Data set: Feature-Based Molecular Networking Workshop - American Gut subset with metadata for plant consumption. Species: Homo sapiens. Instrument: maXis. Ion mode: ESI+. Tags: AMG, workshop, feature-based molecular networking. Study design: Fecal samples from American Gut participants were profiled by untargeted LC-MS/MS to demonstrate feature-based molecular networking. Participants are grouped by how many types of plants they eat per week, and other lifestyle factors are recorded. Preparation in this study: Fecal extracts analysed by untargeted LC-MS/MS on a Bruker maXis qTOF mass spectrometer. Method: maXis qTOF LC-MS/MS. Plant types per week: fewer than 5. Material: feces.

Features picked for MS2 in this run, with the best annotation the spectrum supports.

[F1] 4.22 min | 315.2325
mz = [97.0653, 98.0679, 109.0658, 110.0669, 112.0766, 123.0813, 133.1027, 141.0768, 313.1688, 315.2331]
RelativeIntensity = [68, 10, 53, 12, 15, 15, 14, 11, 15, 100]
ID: Ion formula C21H31O2+; adduct and structure open. Class: Steroids and steroid derivatives.
Assigned peaks: 97.0653 = C6H9O+; 109.0658 = C7H9O+; 123.0813 = C8H11O+; 133.1027 = C10H13+; 315.2331 = C21H31O2+ precursor

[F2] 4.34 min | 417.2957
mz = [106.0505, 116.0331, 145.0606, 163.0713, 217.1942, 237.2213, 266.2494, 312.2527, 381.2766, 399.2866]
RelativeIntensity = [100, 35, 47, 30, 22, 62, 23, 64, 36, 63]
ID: Ion C21H41N2O6+, likely [M+H]+ of C21H40N2O6; structure open. Class: Carboxylic acids and derivatives.
Chance of each structure for C21H40N2O6 [M+H]+: CCCCCCCCCCCCCC(O)CC(=O)NCC(=O)NC(CO)C(=O)O (in silico), p=0.20; CC(C)CCCCCCCCCCC(O)CC(=O)NCC(=O)NC(CO)C(=O)O (in silico), p=0.04; none of these, p=0.76
Assigned peaks: 106.0505 = C3H8NO3+; 145.0606 = C5H9N2O3+; 163.0713 = C5H11N2O4+; 217.1942 = C16H25+; 237.2213 = C16H29O+; 266.2494 = C17H32NO+; 312.2527 = C18H34NO3+; 381.2766 = C21H37N2O4+ (loss of 2 H2O); 399.2866 = C21H39N2O5+ (loss of H2O)

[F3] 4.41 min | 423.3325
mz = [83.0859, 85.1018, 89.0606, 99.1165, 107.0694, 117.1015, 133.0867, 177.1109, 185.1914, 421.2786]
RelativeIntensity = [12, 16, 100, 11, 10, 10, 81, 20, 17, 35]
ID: Ion C22H47O7+, likely [M+H]+ of C22H46O7; structure open. Class: Organooxygen compounds.
Chance of each structure for C22H46O7 [M+H]+: CCCCCCCCCCOCCOCCOCCOCCOCCOCCO, p=0.38; CC(C)CCCCCCCOCCOCCOCCOCCOCCOCCO, p=0.04; none of these, p=0.58
Assigned peaks: 83.0859 = C6H11+; 85.1018 = C6H13+; 89.0606 = C4H9O2+; 99.1165 = C7H15+; 107.0694 = C4H11O3+; 133.0867 = C6H13O3+; 185.1914 = C12H25O+

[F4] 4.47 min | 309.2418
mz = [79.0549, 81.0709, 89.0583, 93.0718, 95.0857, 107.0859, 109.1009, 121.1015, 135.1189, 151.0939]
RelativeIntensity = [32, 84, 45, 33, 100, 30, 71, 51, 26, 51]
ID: Ion formula C19H33O3+; adduct and structure open.
Assigned peaks: 79.0549 = C6H7+; 81.0709 = C6H9+; 95.0857 = C7H11+; 107.0859 = C8H11+; 109.1009 = C8H13+; 121.1015 = C9H13+

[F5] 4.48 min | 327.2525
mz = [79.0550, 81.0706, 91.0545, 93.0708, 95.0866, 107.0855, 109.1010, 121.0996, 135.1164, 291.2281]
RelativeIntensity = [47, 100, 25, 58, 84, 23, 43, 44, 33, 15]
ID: Ion C19H35O4+, likely [M+H]+ of C19H34O4; structure open. Class: Fatty Acyls.
Chance of each structure for C19H34O4 [M+H]+: Avocadyne Acetate, C#CCCCCCCCCCCCC(O)CC(O)COC(C)=O, p=0.30; 1,2-dihydroxyheptadec-16-yn-4-yl acetate, C#CCCCCCCCCCCCC(CC(O)CO)OC(C)=O, p=0.05; none of these, p=0.65
Assigned peaks: 79.0550 = C6H7+; 81.0706 = C6H9+; 91.0545 = C7H7+; 93.0708 = C7H9+; 95.0866 = C7H11+; 107.0855 = C8H11+; 109.1010 = C8H13+; 135.1164 = C10H15+
